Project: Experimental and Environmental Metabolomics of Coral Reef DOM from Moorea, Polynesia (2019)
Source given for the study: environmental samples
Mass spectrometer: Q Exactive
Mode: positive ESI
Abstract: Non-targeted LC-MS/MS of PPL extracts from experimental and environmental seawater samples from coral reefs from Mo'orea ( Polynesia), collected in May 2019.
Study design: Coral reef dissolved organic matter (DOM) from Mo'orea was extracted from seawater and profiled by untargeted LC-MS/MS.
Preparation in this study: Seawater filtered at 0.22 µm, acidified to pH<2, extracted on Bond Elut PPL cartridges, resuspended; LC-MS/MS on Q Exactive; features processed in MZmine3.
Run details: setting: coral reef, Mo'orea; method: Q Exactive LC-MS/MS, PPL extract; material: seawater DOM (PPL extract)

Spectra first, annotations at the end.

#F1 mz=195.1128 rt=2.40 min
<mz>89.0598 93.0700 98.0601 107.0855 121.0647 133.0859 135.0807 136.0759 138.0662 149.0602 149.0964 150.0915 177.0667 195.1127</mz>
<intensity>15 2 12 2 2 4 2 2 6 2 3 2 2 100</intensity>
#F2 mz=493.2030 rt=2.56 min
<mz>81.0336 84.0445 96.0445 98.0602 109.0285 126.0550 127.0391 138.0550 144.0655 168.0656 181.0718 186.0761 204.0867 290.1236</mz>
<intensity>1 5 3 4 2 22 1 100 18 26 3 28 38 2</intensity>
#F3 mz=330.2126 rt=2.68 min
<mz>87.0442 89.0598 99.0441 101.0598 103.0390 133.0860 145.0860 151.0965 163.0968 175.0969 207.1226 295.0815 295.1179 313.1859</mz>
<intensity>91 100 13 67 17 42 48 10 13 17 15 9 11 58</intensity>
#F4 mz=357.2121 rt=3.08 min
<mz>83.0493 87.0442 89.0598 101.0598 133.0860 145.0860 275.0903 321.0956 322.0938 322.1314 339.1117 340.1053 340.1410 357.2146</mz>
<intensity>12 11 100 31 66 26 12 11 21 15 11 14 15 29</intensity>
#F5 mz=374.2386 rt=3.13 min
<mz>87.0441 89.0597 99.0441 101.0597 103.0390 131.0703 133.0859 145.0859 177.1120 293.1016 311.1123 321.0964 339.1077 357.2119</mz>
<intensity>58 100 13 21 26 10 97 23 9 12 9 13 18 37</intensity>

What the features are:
F1 (195.1128): The ion is C10H15N2O2+.
Peak formulas, by exact mass: 93.0700: C7H9+; 98.0601: C5H8NO+ (C5H7NO lost); 107.0855: C8H11+ (C2H4N2O2 lost); 121.0647: C8H9O+ (C2H6N2O lost); 135.0807: C9H11O+ (CH4N2O lost); 136.0759: C8H10NO+ (C2H5NO lost); 149.0602: C9H9O2+ (CH6N2 lost); 150.0915: C9H12NO+ (CH3NO lost); 195.1127: C10H15N2O2+ precursor
F2 (493.2030): The ion is C20H33N2O12+. Likely class: Organooxygen compounds.
Peak formulas, by exact mass: 84.0445: C4H6NO+; 126.0550: C6H8NO2+; 138.0550: C7H8NO2+; 144.0655: C6H10NO3+; 168.0656: C8H10NO3+; 186.0761: C8H12NO4+; 204.0867: C8H14NO5+
F3 (330.2126): Ion C13H32NO8+, likely [M+NH4]+ of C13H28O8; structure open. Likely class: Glycerolipids.
Chance of each structure for C13H28O8 [M+NH4]+: 0.07 OCCOCCOCCOCC(O)COCCOCCO (in silico); 0.04 OCCOCCOCCOCCOCC(O)COCCO (in silico); 0.03 pentaerythritol ethoxylate (3/4 EO/OH), OCCOCC(COCCO)(COCCO)COCCO; 0.86 something else
Peak formulas, by exact mass: 87.0442: C4H7O2+; 89.0598: C4H9O2+; 99.0441: C5H7O2+; 101.0598: C5H9O2+; 103.0390: C4H7O3+; 133.0860: C6H13O3+; 145.0860: C7H13O3+; 151.0965: C6H15O4+; 163.0968: C7H15O4+; 175.0969: C8H15O4+; 313.1859: C13H29O8+ (NH3 lost)
F4 (357.2121): Ion C15H33O9+, likely [M+H]+ of C15H32O9; structure open.
Peak formulas, by exact mass: 83.0493: C5H7O+; 87.0442: C4H7O2+; 89.0598: C4H9O2+; 101.0598: C5H9O2+; 133.0860: C6H13O3+; 145.0860: C7H13O3+; 357.2146: C15H33O9+ precursor
F5 (374.2386): Ion C15H36NO9+, likely [M+NH4]+ of C15H32O9; structure open. Likely class: Glycerolipids.
Peak formulas, by exact mass: 87.0441: C4H7O2+; 89.0597: C4H9O2+; 99.0441: C5H7O2+; 101.0597: C5H9O2+; 103.0390: C4H7O3+; 131.0703: C6H11O3+; 133.0859: C6H13O3+; 145.0859: C7H13O3+; 177.1120: C8H17O4+; 357.2119: C15H33O9+ (NH3 lost)
